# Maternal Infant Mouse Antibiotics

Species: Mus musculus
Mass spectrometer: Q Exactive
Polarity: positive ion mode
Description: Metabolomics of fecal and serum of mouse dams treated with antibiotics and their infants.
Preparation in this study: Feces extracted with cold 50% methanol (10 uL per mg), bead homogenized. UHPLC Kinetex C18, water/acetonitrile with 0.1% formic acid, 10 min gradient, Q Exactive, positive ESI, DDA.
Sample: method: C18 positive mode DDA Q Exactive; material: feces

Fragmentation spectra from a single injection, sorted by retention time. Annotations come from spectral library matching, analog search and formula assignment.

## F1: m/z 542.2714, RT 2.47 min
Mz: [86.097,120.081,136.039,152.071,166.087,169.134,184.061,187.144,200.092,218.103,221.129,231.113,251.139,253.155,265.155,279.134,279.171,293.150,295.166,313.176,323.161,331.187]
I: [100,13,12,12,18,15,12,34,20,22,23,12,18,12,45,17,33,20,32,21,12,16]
assignment: ["C5H12N+","C8H10N+","C7H6NO2+","C8H10NO2+","C9H12NO2+","C9H17N2O+","C8H10NO4+","C9H19N2O2+","C9H14NO4+","C9H16NO5+","C12H17N2O2+","C13H15N2O2+","C13H19N2O3+","C13H21N2O3+","C14H21N2O3+","C14H19N2O4+","C15H23N2O3+","C15H21N2O4+","C15H23N2O4+","C15H25N2O5+","C16H23N2O5+","C15H27N2O6+"]
Result: Likely formula C25H39N3O10 ([M+H]+, ion C25H40N3O10+). Class: Carboxylic acids and derivatives. (p = 0.93).
Chance of each structure for C25H39N3O10 [M+H]+: CC(C)CC(NC(=O)C(NCC(=O)C(O)C(O)C(O)CO)C(C)O)C(=O)NC(Cc1ccccc1)C(=O)O (in silico): 16% | CCC(C)C(NC(=O)C(NCC(=O)C(O)C(O)C(O)CO)C(C)O)C(=O)NC(Cc1ccccc1)C(=O)O (in silico): 3% | none of these: 81%

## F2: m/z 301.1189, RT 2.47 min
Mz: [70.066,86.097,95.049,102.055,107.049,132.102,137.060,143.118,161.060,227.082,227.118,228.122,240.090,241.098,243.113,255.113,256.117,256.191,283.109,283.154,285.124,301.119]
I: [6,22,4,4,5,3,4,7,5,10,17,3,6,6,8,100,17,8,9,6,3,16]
assignment: ["C4H8N+",null,null,null,"C7H7O+",null,"C8H9O2+",null,"C10H9O2+","C13H11N2O2+ (loss of C3H6O2)","C14H15N2O+ (loss of C2H2O3)",null,null,"C14H13N2O2+ (loss of C2H4O2)","C14H15N2O2+ (loss of C2H2O2)","C15H15N2O2+ (loss of CH2O2)",null,null,"C16H15N2O3+ (loss of H2O)",null,null,"C16H17N2O4+ precursor"]
Result: Likely formula C16H16N2O4 ([M+H]+, ion C16H17N2O4+). (p = 0.88)

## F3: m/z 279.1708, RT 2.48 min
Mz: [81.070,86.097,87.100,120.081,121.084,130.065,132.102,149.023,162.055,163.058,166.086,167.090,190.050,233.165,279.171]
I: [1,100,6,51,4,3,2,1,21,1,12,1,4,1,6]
assignment: [null,"C5H12N+",null,"C8H10N+",null,null,null,null,"C9H8NO2+",null,"C9H12NO2+",null,null,null,"C15H23N2O3+ precursor"]
Result: Composition C15H23N2O3+; not identified further. Class: Carboxylic acids and derivatives. (p = 1.00)

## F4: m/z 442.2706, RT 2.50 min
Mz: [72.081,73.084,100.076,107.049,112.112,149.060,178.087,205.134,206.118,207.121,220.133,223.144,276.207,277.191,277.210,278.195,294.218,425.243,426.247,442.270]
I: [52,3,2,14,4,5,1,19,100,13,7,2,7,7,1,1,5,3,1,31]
assignment: ["C4H10N+",null,null,"C7H7O+",null,"C9H9O2+",null,"C12H17N2O+","C12H16NO2+",null,"C13H18NO2+",null,"C16H26N3O+","C16H25N2O2+",null,null,"C16H28N3O2+",null,null,"C25H36N3O4+ precursor"]
Result: Likely formula C25H35N3O4 ([M+H]+, ion C25H36N3O4+). Class: Phenols. (p = 0.96).
Chance of each structure for C25H35N3O4 [M+H]+: NCCCCN(CCCNC(=O)CCc1ccc(O)cc1)C(=O)CCc1ccc(O)cc1 (in silico): 17% | O=C(CCc1ccc(O)cc1)NCCCCNCCCNC(=O)CCc1ccc(O)cc1 (in silico): 3% | none of these: 80%

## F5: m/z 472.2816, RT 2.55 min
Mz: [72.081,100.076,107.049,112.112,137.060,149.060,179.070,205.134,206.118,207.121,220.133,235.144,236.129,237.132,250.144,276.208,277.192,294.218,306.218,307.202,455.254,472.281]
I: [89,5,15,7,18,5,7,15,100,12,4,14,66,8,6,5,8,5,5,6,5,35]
assignment: ["C4H10N+","C5H10NO+","C7H7O+","C7H14N+","C8H9O2+","C9H9O2+","C10H11O3+","C12H17N2O+","C12H16NO2+",null,"C13H18NO2+","C13H19N2O2+","C13H18NO3+",null,"C14H20NO3+","C16H26N3O+","C16H25N2O2+","C16H28N3O2+","C17H28N3O2+","C17H27N2O3+","C26H35N2O5+ (loss of NH3)","C26H38N3O5+ precursor"]
Result: Likely formula C26H37N3O5 ([M+H]+, ion C26H38N3O5+). Class: Phenols. (p = 0.94).
Chance of each structure for C26H37N3O5 [M+H]+: COc1cc(CCC(=O)NCCCN(CCCCN)C(=O)CCc2ccc(O)cc2)ccc1O (in silico): 12% | COc1cc(CCC(=O)N(CCCCN)CCCNC(=O)CCc2ccc(O)cc2)ccc1O (in silico): 5% | none of these: 83%

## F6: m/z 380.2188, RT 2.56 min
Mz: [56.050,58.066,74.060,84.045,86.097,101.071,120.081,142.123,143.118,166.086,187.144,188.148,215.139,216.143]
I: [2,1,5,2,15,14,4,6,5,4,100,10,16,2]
assignment: [null,null,"C3H8NO+",null,"C5H12N+","C4H9N2O+",null,"C8H16NO+","C7H15N2O+","C9H12NO2+","C9H19N2O2+",null,"C10H19N2O3+",null]
Result: Likely formula C19H29N3O5 ([M+H]+, ion C19H30N3O5+). Class: Polypeptides. (p = 1.00).
Chance of each structure for C19H29N3O5 [M+H]+: Thr-Ile-Phe, CCC(C)C(NC(=O)C(N)C(C)O)C(=O)NC(Cc1ccccc1)C(=O)O: 44% | Thr-Leu-Phe, CC(C)CC(NC(=O)C(N)C(C)O)C(=O)NC(Cc1ccccc1)C(=O)O: 7% | none of these: 49%

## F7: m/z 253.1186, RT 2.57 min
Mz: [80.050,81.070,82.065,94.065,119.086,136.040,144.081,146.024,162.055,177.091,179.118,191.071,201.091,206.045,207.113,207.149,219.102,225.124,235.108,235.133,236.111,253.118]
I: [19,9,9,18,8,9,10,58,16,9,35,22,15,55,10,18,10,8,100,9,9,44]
assignment: ["C5H6N+","C6H9+","C5H8N+","C6H8N+","C9H11+","C7H6NO2+","C10H10N+",null,"C9H8NO2+ (loss of C3H9NO2)","C11H13O2+ (loss of CH4N2O2)","C10H15N2O+ (loss of C2H2O3)","C11H11O3+ (loss of CH6N2O)",null,null,"C11H15N2O2+ (loss of CH2O2)",null,null,"C11H17N2O3+ (loss of CO)","C12H15N2O3+ (loss of H2O)",null,null,"C12H17N2O4+ precursor"]
Result: Likely formula C12H16N2O4 ([M+H]+, ion C12H17N2O4+). (p = 0.75)

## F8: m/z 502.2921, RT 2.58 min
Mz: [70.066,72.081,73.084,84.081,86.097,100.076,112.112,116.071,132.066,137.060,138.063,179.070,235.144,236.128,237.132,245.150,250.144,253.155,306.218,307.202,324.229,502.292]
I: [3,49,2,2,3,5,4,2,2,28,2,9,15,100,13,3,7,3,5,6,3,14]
assignment: [null,"C4H10N+",null,null,null,"C5H10NO+","C7H14N+",null,null,"C8H9O2+",null,"C10H11O3+","C13H19N2O2+","C13H18NO3+",null,null,"C14H20NO3+",null,"C17H28N3O2+","C17H27N2O3+",null,"C27H40N3O6+ precursor"]
Result: Likely formula C27H39N3O6 ([M+H]+, ion C27H40N3O6+). Class: Phenols. (p = 0.97).
Chance of each structure for C27H39N3O6 [M+H]+: COc1cc(CCC(=O)NCCCCNCCCNC(=O)CCc2ccc(O)c(OC)c2)ccc1O (in silico): 16% | COc1ccc(CCC(=O)NCCCCNCCCNC(=O)CCc2ccc(OC)c(O)c2)cc1O (in silico): 3% | none of these: 81%

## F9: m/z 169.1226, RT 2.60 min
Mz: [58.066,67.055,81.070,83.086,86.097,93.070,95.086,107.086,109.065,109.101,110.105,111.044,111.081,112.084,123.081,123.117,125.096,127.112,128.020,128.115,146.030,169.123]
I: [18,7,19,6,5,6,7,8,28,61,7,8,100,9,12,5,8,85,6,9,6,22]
assignment: [null,"C5H7+","C6H9+ (loss of C4H8O2)","C6H11+ (loss of C4H6O2)",null,"C7H9+ (loss of C3H8O2)","C7H11+ (loss of C3H6O2)","C8H11+ (loss of C2H6O2)","C7H9O+ (loss of C3H8O)","C8H13+ (loss of C2H4O2)",null,"C6H7O2+ (loss of C4H10)","C7H11O+ (loss of C3H6O)",null,"C8H11O+ (loss of C2H6O)","C9H15+ (loss of CH2O2)","C8H13O+ (loss of C2H4O)","C8H15O+ (loss of C2H2O)",null,null,null,"C10H17O2+ precursor"]
Result: Composition C10H17O2+; not identified further. (p = 1.00)

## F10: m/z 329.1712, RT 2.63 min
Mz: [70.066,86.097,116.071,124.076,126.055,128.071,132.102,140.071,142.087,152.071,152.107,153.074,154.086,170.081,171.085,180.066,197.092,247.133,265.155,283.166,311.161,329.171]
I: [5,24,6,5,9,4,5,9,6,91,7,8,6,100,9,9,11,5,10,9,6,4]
assignment: ["C4H8N+","C5H12N+","C5H10NO2+","C7H10NO+","C6H8NO2+",null,"C6H14NO2+","C7H10NO2+","C7H12NO2+","C8H10NO2+","C9H14NO+",null,"C8H12NO2+","C8H12NO3+",null,"C9H10NO3+","C9H13N2O3+",null,"C14H21N2O3+ (loss of CH2O2 + H2O)","C14H23N2O4+ (loss of CH2O2)","C15H23N2O5+ (loss of H2O)","C15H25N2O6+ precursor"]
Result: Likely formula C15H24N2O6 ([M+H]+, ion C15H25N2O6+). Class: Carboxylic acids and derivatives. (p = 0.88)

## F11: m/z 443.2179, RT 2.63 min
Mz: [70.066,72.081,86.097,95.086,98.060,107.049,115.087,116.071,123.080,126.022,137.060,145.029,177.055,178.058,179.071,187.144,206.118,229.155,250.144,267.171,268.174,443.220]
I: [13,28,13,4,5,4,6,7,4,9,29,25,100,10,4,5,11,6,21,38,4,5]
assignment: ["C4H8N+","C4H10N+","C5H12N+","C7H11+","C5H8NO+","C7H7O+","C5H11N2O+","C5H10NO2+",null,null,"C8H9O2+","C9H5O2+","C10H9O3+",null,null,"C9H19N2O2+","C12H16NO2+","C11H21N2O3+","C14H20NO3+","C14H23N2O3+",null,"C24H31N2O6+ precursor"]
Result: Tentative composition C24H31N2O6+. (p = 0.86)

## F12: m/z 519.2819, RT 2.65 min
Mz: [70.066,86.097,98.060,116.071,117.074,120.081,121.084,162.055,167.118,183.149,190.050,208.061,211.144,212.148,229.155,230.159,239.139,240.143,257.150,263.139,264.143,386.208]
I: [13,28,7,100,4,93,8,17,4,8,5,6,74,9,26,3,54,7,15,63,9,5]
assignment: ["C4H8N+","C5H12N+","C5H8NO+","C5H10NO2+",null,"C8H10N+",null,"C9H8NO2+","C9H15N2O+","C10H19N2O+","C10H8NO3+","C10H10NO4+","C11H19N2O2+",null,"C11H21N2O3+",null,"C12H19N2O3+",null,"C12H21N2O4+","C14H19N2O3+",null,"C21H28N3O4+"]
Result: Likely formula C26H38N4O7 ([M+H]+, ion C26H39N4O7+). Class: Carboxylic acids and derivatives. (p = 0.95)

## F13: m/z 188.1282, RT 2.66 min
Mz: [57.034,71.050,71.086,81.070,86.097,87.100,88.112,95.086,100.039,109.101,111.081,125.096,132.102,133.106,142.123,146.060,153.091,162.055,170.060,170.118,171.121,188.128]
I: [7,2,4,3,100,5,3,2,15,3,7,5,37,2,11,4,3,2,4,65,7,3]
assignment: ["C3H5O+",null,"C5H11+",null,"C5H12N+",null,null,null,"C4H6NO2+ (loss of C5H12O)",null,"C7H11O+ (loss of C2H7NO2)","C8H13O+ (loss of CH5NO2)","C6H14NO2+ (loss of C3H4O)",null,"C8H16NO+ (loss of CH2O2)",null,null,null,null,"C9H16NO2+ (loss of H2O)",null,"C9H18NO3+ precursor"]
Result: Likely formula C9H17NO3 ([M+H]+, ion C9H18NO3+). Class: Carboxylic acids and derivatives. (p = 0.90).
Chance of each structure for C9H17NO3 [M+H]+: 4-methyl-2-(propanoylamino)pentanoic acid, CCC(=O)NC(CC(C)C)C(=O)O: 20% | none of these: 80%

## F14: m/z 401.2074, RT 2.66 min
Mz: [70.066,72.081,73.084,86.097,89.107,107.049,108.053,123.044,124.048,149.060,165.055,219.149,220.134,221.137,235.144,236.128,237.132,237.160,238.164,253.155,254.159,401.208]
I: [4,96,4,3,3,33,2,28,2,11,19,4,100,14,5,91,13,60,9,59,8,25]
assignment: ["C4H8N+","C4H10N+",null,null,null,"C7H7O+",null,"C7H7O2+",null,"C9H9O2+","C9H9O3+","C13H19N2O+","C13H18NO2+",null,"C13H19N2O2+","C13H18NO3+",null,"C13H21N2O2+",null,"C13H21N2O3+",null,"C22H29N2O5+ precursor"]
Result: Composition C22H29N2O5+; not identified further. Class: Phenols. (p = 0.99)

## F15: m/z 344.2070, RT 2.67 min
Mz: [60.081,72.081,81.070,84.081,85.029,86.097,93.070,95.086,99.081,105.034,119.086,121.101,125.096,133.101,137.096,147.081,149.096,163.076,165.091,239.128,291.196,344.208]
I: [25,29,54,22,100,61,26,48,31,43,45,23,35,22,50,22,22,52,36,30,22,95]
assignment: ["C3H10N+","C4H10N+","C6H9+","C5H10N+","C4H5O2+","C5H12N+","C7H9+","C7H11+","C6H11O+","C7H5O+","C9H11+",null,"C8H13O+","C10H13+","C9H13O+","C10H11O+","C10H13O+","C10H11O2+","C10H13O2+","C13H19O4+",null,"C17H30NO6+ precursor"]
Result: acylcarnitine; CAR 10:2;O2; C17H29NO6; [M+H]+.

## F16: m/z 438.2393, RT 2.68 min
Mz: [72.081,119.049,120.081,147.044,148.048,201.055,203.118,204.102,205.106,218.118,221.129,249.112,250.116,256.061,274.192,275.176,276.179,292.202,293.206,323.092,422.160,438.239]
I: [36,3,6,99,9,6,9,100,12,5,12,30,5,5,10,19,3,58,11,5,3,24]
assignment: ["C4H10N+","C8H7O+",null,"C9H7O2+",null,null,"C12H15N2O+","C12H14NO2+",null,null,"C12H17N2O2+",null,null,null,"C16H24N3O+","C16H23N2O2+",null,"C16H26N3O2+",null,null,null,"C25H32N3O4+ precursor"]
Result: Level 3: C25H31N3O4 | [M+H]+ | Dicoumaroyl Spermidine or isomer | O=C(C=Cc1ccc(O)cc1)NCCCCNCCCNC(=O)C=Cc1ccc(O)cc1. (Benzenoids / Benzene and substituted derivatives)

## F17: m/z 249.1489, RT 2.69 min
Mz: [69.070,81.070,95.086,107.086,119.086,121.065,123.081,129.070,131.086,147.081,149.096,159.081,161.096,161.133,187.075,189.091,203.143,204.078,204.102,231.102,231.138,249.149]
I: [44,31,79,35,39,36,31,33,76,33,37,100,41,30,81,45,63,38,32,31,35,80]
assignment: ["C5H9+","C6H9+","C7H11+","C8H11+","C9H11+","C8H9O+","C8H11O+","C10H9+","C10H11+","C10H11O+","C10H13O+","C11H11O+ (loss of C4H10O2)","C11H13O+ (loss of C4H8O2)","C12H17+ (loss of C3H4O3)","C12H11O2+ (loss of C3H10O)","C12H13O2+ (loss of C3H8O)","C14H19O+ (loss of CH2O2)",null,null,null,"C15H19O2+ (loss of H2O)","C15H21O3+ precursor"]
Result: Composition C15H21O3+; not identified further. (p = 1.00)

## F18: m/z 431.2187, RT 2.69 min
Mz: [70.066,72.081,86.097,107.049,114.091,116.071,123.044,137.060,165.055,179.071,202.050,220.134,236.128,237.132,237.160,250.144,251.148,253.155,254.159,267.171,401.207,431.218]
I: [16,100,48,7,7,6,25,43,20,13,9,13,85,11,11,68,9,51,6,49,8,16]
assignment: ["C4H8N+","C4H10N+","C5H12N+","C7H7O+","C6H12NO+","C5H10NO2+","C7H7O2+","C8H9O2+","C9H9O3+","C10H11O3+","C11H8NO3+","C13H18NO2+","C13H18NO3+",null,"C13H21N2O2+","C14H20NO3+",null,"C13H21N2O3+",null,"C14H23N2O3+","C22H29N2O5+ (loss of CH2O)","C23H31N2O6+ precursor"]
Result: Likely formula C23H30N2O6 ([M+H]+, ion C23H31N2O6+). Class: Phenols. (p = 0.97).
Chance of each structure for C23H30N2O6 [M+H]+: COc1cc(CCC(=O)NCCCCNC(=O)CCc2ccc(O)c(O)c2)ccc1O (in silico): 20% | COc1ccc(CCC(=O)NCCCCNC(=O)CCc2ccc(O)c(O)c2)cc1O (in silico): 3% | none of these: 77%

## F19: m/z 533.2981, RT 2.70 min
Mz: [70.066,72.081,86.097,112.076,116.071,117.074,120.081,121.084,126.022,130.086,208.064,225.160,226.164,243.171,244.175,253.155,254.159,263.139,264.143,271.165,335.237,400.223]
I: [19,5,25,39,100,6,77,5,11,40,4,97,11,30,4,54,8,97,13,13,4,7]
assignment: ["C4H8N+","C4H10N+","C5H12N+","C6H10NO+","C5H10NO2+",null,"C8H10N+",null,null,"C6H12NO2+",null,"C12H21N2O2+",null,"C12H23N2O3+",null,"C13H21N2O3+",null,"C14H19N2O3+",null,"C13H23N2O4+","C24H31O+","C22H30N3O4+"]
Result: Likely formula C27H40N4O7 ([M+H]+, ion C27H41N4O7+). (p = 0.94)

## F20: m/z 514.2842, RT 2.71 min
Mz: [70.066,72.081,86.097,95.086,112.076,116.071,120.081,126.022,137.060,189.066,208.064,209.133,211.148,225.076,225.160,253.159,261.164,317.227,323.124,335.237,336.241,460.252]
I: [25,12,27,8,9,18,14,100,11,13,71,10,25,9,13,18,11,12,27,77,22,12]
assignment: ["C4H8N+","C4H10N+","C5H12N+","C7H11+","C6H10NO+","C5H10NO2+","C8H10N+","C2H8NO3S+","C8H9O2+",null,"C7H14NO4S+","C16H17+","C16H19+","C11H13O5+",null,"C18H21O+","C20H21+","C24H29+",null,"C24H31O+",null,"C26H38NO4S+ (loss of 3 H2O)"]
Result: Composition C26H44NO7S+; not identified further. Class: Steroids and steroid derivatives. (p = 1.00)
